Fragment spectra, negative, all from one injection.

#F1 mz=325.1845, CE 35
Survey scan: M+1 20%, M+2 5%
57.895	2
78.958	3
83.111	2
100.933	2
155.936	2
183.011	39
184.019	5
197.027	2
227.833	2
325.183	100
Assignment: Ion C18H29O3S-, likely [M-H]- of C18H30O3S; structure open. Likely class: Benzene and substituted derivatives. It comes off at 8.5 min.
Peak formulas, by exact mass: 325.183 C18H29O3S- (precursor) | 197.027 C9H9O3S- | 184.019 C8H8O3S-• | 183.011 C8H7O3S-
Possible structures for C18H30O3S [M-H]- (probability): 0.24 4-dodecan-6-ylbenzenesulfonic acid, CCCCCCC(CCCCC)c1ccc(S(=O)(=O)O)cc1 | 0.13 4-dodecan-3-ylbenzenesulfonic acid, CCCCCCCCCC(CC)c1ccc(S(=O)(=O)O)cc1 | 0.11 4-dodecan-5-ylbenzenesulfonic acid, CCCCCCCC(CCCC)c1ccc(S(=O)(=O)O)cc1 | 0.05 Dodecylbenzenesulfonic acid, CCCCCCCCCCCCc1ccc(S(=O)(=O)O)cc1 | 0.04 4-dodecan-4-ylbenzenesulfonic acid, CCCCCCCCC(CCC)c1ccc(S(=O)(=O)O)cc1 | 0.43 not listed

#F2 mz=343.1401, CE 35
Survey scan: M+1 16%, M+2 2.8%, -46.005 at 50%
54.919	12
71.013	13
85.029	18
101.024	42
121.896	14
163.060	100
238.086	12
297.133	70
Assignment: Composition C16H23O8-; not identified further. It comes off at 8.4 min.
Peak formulas, by exact mass: 297.133 C15H21O6- | 163.060 C6H11O5- | 101.024 C4H5O3- | 85.029 C4H5O2- | 71.013 C3H3O2-

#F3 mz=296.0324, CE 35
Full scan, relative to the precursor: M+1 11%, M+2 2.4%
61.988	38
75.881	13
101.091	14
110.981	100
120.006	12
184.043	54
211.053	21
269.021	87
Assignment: No annotation. It comes off at 8.5 min.

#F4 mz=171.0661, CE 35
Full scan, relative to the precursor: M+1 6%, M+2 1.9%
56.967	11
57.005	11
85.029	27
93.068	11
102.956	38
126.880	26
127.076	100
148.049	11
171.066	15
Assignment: Composition C8H11O4-; not identified further. It comes off at 8.8 min.
Peak formulas, by exact mass: 171.066 C8H11O4- (precursor) | 127.076 C7H11O2- | 85.029 C4H5O2-

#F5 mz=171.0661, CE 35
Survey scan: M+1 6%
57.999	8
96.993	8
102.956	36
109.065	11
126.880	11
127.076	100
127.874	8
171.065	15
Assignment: Ion C8H11O4-, likely [M-H]- of C8H12O4; structure open. It comes off at 8.7 min.
Peak formulas, by exact mass: 171.065 C8H11O4- (precursor) | 127.076 C7H11O2- | 109.065 C7H9O- | 96.993 C4HO3-
Possible structures for C8H12O4 [M-H]- (probability): 0.19 1,4-Cyclohexanedicarboxylic acid, O=C(O)C1CCC(C(=O)O)CC1 | 0.07 cyclohexane-1,1-dicarboxylic acid, O=C(O)C1(C(=O)O)CCCCC1 | 0.06 1,2-Cyclohexanedicarboxylic acid, O=C(O)C1CCCCC1C(=O)O | 0.05 1,3-Cyclohexanedicarboxylic acid, O=C(O)C1CCCC(C(=O)O)C1 | 0.63 not listed

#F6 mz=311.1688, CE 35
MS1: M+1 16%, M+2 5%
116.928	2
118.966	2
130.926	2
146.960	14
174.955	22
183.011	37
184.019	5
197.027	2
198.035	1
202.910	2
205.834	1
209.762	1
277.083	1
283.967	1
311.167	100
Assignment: Composition C17H27O3S-; not identified further. Likely class: Benzene and substituted derivatives. It comes off at 8.7 min.
Peak formulas, by exact mass: 311.167 C17H27O3S- (precursor) | 197.027 C9H9O3S- | 184.019 C8H8O3S-• | 183.011 C8H7O3S-

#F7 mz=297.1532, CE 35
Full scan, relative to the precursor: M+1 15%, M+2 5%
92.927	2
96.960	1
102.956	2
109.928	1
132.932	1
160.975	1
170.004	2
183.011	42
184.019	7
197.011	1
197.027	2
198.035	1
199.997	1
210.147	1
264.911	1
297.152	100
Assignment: Ion C16H25O3S-, likely [M-H]- of C16H26O3S; structure open. It comes off at 8.8 min.
Peak formulas, by exact mass: 297.152 C16H25O3S- (precursor) | 197.027 C9H9O3S- | 184.019 C8H8O3S-• | 183.011 C8H7O3S-
Possible structures for C16H26O3S [M-H]- (probability): 0.19 4-decan-3-ylbenzenesulfonic acid, CCCCCCCC(CC)c1ccc(S(=O)(=O)O)cc1 | 0.07 4-decan-2-ylbenzenesulfonic acid, CCCCCCCCC(C)c1ccc(S(=O)(=O)O)cc1 | 0.05 4-decylbenzenesulfonic acid, CCCCCCCCCCc1ccc(S(=O)(=O)O)cc1 | 0.04 4-decan-5-ylbenzenesulfonic acid, CCCCCC(CCCC)c1ccc(S(=O)(=O)O)cc1 | 0.04 C10-LAS, CCCCCCC(CCC)c1ccc(S(=O)(=O)O)cc1 | 0.61 not listed

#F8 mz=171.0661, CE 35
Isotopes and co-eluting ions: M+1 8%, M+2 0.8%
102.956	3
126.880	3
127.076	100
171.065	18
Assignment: Ion C8H11O4-, likely [M-H]- of C8H12O4; structure open. It comes off at 8.4 min.
Peak formulas, by exact mass: 171.065 C8H11O4- (precursor) | 127.076 C7H11O2-
Possible structures for C8H12O4 [M-H]- (probability): 0.20 1,4-Cyclohexanedicarboxylic acid, O=C(O)C1CCC(C(=O)O)CC1 | 0.07 cyclohexane-1,1-dicarboxylic acid, O=C(O)C1(C(=O)O)CCCCC1 | 0.06 1,2-Cyclohexanedicarboxylic acid, O=C(O)C1CCCCC1C(=O)O | 0.05 1,3-Cyclohexanedicarboxylic acid, O=C(O)C1CCCC(C(=O)O)C1 | 0.62 not listed

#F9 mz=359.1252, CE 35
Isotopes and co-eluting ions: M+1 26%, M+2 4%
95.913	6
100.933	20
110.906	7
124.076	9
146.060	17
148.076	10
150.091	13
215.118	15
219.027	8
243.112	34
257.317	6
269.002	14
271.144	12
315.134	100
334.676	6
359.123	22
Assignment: Ion C18H19N2O6-, likely [M-H]- of C18H20N2O6; structure open. Likely class: Tetrapyrroles and derivatives. It comes off at 8.7 min.
Peak formulas, by exact mass: 359.123 C18H19N2O6- (precursor) | 315.134 C17H19N2O4- | 271.144 C16H19N2O2- | 243.112 C14H15N2O2- | 215.118 C13H15N2O- | 150.091 C9H12NO- | 148.076 C9H10NO- | 146.060 C9H8NO- | 124.076 C7H10NO-
Possible structures for C18H20N2O6 [M-H]- (probability): 0.12 CC1=C(CCC(=O)O)C(=Cc2[nH]c(C=O)c(C)c2CCC(=O)O)NC1=O (in silico) | 0.88 not listed

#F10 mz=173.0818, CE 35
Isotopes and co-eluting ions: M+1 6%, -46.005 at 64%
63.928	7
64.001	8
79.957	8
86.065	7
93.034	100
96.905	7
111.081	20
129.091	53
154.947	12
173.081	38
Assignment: Composition C8H13O4-; not identified further. It comes off at 8.4 min.
Peak formulas, by exact mass: 173.081 C8H13O4- (precursor) | 129.091 C7H13O2- | 111.081 C7H11O- | 93.034 C6H5O-

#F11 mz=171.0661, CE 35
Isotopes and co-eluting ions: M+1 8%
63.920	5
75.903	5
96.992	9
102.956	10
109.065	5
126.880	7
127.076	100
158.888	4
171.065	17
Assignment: Ion C8H11O4-, likely [M-H]- of C8H12O4; structure open. It comes off at 8.6 min.
Peak formulas, by exact mass: 171.065 C8H11O4- (precursor) | 127.076 C7H11O2- | 109.065 C7H9O- | 96.992 C4HO3-
Possible structures for C8H12O4 [M-H]- (probability): 0.20 1,4-Cyclohexanedicarboxylic acid, O=C(O)C1CCC(C(=O)O)CC1 | 0.07 cyclohexane-1,1-dicarboxylic acid, O=C(O)C1(C(=O)O)CCCCC1 | 0.06 1,2-Cyclohexanedicarboxylic acid, O=C(O)C1CCCCC1C(=O)O | 0.05 1,3-Cyclohexanedicarboxylic acid, O=C(O)C1CCCC(C(=O)O)C1 | 0.62 not listed

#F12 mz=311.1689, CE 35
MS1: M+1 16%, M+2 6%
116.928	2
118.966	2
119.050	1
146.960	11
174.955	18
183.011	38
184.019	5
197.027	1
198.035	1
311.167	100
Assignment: Composition C17H27O3S-; not identified further. It comes off at 8.8 min.
Peak formulas, by exact mass: 311.167 C17H27O3S- (precursor) | 184.019 C8H8O3S-• | 183.011 C8H7O3S-

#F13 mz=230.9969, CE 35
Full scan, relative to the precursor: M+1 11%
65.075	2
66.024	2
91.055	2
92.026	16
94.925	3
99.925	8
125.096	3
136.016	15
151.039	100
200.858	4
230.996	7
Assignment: Ion C8H7O6S-, likely [M-H]- of C8H8O6S; structure open. It comes off at 8.8 min.
Peak formulas, by exact mass: 230.996 C8H7O6S- (precursor) | 151.039 C8H7O3- | 136.016 C7H4O3-• | 92.026 C6H4O-•
Possible structures for C8H8O6S [M-H]- (probability): 0.49 methyl-4-hydroxybenzoate O-sulfate, COC(=O)c1ccc(OS(=O)(=O)O)cc1 | 0.04 Vanillin-4-sulfate, COc1cc(C=O)ccc1OS(=O)(=O)O | 0.03 COC(=O)c1cccc(OS(=O)(=O)O)c1 (in silico) | 0.44 not listed

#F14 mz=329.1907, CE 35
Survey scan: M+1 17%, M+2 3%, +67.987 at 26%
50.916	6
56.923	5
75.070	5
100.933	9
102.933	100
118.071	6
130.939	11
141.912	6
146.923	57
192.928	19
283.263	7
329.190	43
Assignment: Unknown. It comes off at 9.0 min.

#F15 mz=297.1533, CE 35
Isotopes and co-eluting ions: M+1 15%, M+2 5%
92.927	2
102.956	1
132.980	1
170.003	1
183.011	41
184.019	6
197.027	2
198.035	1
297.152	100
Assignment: Ion C16H25O3S-, likely [M-H]- of C16H26O3S; structure open. It comes off at 8.9 min.
Peak formulas, by exact mass: 297.152 C16H25O3S- (precursor) | 197.027 C9H9O3S- | 184.019 C8H8O3S-• | 183.011 C8H7O3S-
Possible structures for C16H26O3S [M-H]- (probability): 0.19 4-decan-3-ylbenzenesulfonic acid, CCCCCCCC(CC)c1ccc(S(=O)(=O)O)cc1 | 0.07 4-decan-2-ylbenzenesulfonic acid, CCCCCCCCC(C)c1ccc(S(=O)(=O)O)cc1 | 0.05 4-decylbenzenesulfonic acid, CCCCCCCCCCc1ccc(S(=O)(=O)O)cc1 | 0.04 4-decan-5-ylbenzenesulfonic acid, CCCCCC(CCCC)c1ccc(S(=O)(=O)O)cc1 | 0.04 C10-LAS, CCCCCCC(CCC)c1ccc(S(=O)(=O)O)cc1 | 0.61 not listed

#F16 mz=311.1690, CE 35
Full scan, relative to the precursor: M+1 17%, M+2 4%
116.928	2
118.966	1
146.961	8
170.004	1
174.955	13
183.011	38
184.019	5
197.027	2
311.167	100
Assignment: Composition C17H27O3S-; not identified further. It comes off at 8.9 min.
Peak formulas, by exact mass: 311.167 C17H27O3S- (precursor) | 197.027 C9H9O3S- | 184.019 C8H8O3S-• | 183.011 C8H7O3S-

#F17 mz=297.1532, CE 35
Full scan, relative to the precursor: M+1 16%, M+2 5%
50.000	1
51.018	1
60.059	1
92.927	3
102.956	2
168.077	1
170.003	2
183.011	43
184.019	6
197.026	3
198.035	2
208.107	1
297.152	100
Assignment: Ion C16H25O3S-, likely [M-H]- of C16H26O3S; structure open. It comes off at 8.7 min.
Peak formulas, by exact mass: 297.152 C16H25O3S- (precursor) | 197.026 C9H9O3S- | 184.019 C8H8O3S-• | 183.011 C8H7O3S-
Possible structures for C16H26O3S [M-H]- (probability): 0.19 4-decan-3-ylbenzenesulfonic acid, CCCCCCCC(CC)c1ccc(S(=O)(=O)O)cc1 | 0.07 4-decan-2-ylbenzenesulfonic acid, CCCCCCCCC(C)c1ccc(S(=O)(=O)O)cc1 | 0.05 4-decylbenzenesulfonic acid, CCCCCCCCCCc1ccc(S(=O)(=O)O)cc1 | 0.04 4-decan-5-ylbenzenesulfonic acid, CCCCCC(CCCC)c1ccc(S(=O)(=O)O)cc1 | 0.04 C10-LAS, CCCCCCC(CCC)c1ccc(S(=O)(=O)O)cc1 | 0.61 not listed

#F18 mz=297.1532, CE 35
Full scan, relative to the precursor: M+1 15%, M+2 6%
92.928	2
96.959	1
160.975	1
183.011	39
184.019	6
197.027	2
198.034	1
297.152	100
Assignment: Ion C16H25O3S-, likely [M-H]- of C16H26O3S; structure open. It comes off at 8.9 min.
Peak formulas, by exact mass: 297.152 C16H25O3S- (precursor) | 197.027 C9H9O3S- | 184.019 C8H8O3S-• | 183.011 C8H7O3S-
Possible structures for C16H26O3S [M-H]- (probability): 0.19 4-decan-3-ylbenzenesulfonic acid, CCCCCCCC(CC)c1ccc(S(=O)(=O)O)cc1 | 0.07 4-decan-2-ylbenzenesulfonic acid, CCCCCCCCC(C)c1ccc(S(=O)(=O)O)cc1 | 0.05 4-decylbenzenesulfonic acid, CCCCCCCCCCc1ccc(S(=O)(=O)O)cc1 | 0.04 4-decan-5-ylbenzenesulfonic acid, CCCCCC(CCCC)c1ccc(S(=O)(=O)O)cc1 | 0.04 C10-LAS, CCCCCCC(CCC)c1ccc(S(=O)(=O)O)cc1 | 0.61 not listed

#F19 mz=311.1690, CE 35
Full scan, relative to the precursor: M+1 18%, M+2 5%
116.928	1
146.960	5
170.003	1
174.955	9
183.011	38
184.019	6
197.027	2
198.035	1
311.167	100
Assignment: Composition C17H27O3S-; not identified further. It comes off at 8.9 min.
Peak formulas, by exact mass: 311.167 C17H27O3S- (precursor) | 197.027 C9H9O3S- | 184.019 C8H8O3S-• | 183.011 C8H7O3S-

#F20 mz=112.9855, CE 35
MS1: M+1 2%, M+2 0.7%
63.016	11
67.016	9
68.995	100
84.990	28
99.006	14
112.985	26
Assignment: Ion C2F3O2-, likely [M-H]- of C2HF3O2; structure open. It comes off at 9.0 min.
Peak formulas, by exact mass: 112.985 C2F3O2- (precursor) | 84.990 CF3O- | 68.995 CF3-
Possible structures for C2HF3O2 [M-H]- (probability): 0.47 Trifluoroacetic acid, O=C(O)C(F)(F)F | 0.21 2,2-difluoro-2-hydroxyacetyl fluoride, O=C(F)C(O)(F)F | 0.32 not listed

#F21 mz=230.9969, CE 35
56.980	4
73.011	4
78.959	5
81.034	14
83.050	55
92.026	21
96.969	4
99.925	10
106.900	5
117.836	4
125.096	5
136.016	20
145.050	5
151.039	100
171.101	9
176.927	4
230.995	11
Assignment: Ion C8H7O6S-, likely [M-H]- of C8H8O6S; structure open. It comes off at 8.4 min.
Peak formulas, by exact mass: 230.995 C8H7O6S- (precursor) | 151.039 C8H7O3- | 136.016 C7H4O3-• | 92.026 C6H4O-• | 83.050 C5H7O- | 81.034 C5H5O- | 56.980 C2HS-
Possible structures for C8H8O6S [M-H]- (probability): 0.49 methyl-4-hydroxybenzoate O-sulfate, COC(=O)c1ccc(OS(=O)(=O)O)cc1 | 0.04 Vanillin-4-sulfate, COc1cc(C=O)ccc1OS(=O)(=O)O | 0.03 COC(=O)c1cccc(OS(=O)(=O)O)c1 (in silico) | 0.44 not listed

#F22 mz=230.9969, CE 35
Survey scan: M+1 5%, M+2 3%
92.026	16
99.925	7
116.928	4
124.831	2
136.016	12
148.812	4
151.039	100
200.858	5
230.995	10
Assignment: Ion C8H7O6S-, likely [M-H]- of C8H8O6S; structure open. It comes off at 8.9 min.
Peak formulas, by exact mass: 230.995 C8H7O6S- (precursor) | 151.039 C8H7O3- | 136.016 C7H4O3-• | 92.026 C6H4O-•
Possible structures for C8H8O6S [M-H]- (probability): 0.49 methyl-4-hydroxybenzoate O-sulfate, COC(=O)c1ccc(OS(=O)(=O)O)cc1 | 0.04 Vanillin-4-sulfate, COc1cc(C=O)ccc1OS(=O)(=O)O | 0.03 COC(=O)c1cccc(OS(=O)(=O)O)c1 (in silico) | 0.44 not listed

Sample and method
Sample origin: Homo sapiens
MS platform: Thermo Fusion Tribrid Orbitrap
Study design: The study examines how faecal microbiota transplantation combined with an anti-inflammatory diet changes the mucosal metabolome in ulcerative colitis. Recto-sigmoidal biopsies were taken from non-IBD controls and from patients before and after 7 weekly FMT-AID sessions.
Clinical group: ulcerative colitis
Treatment: after FMT-AID
Material: colon biopsy
This injection: sample source: Biopsy; factor: Post-FMT
Study: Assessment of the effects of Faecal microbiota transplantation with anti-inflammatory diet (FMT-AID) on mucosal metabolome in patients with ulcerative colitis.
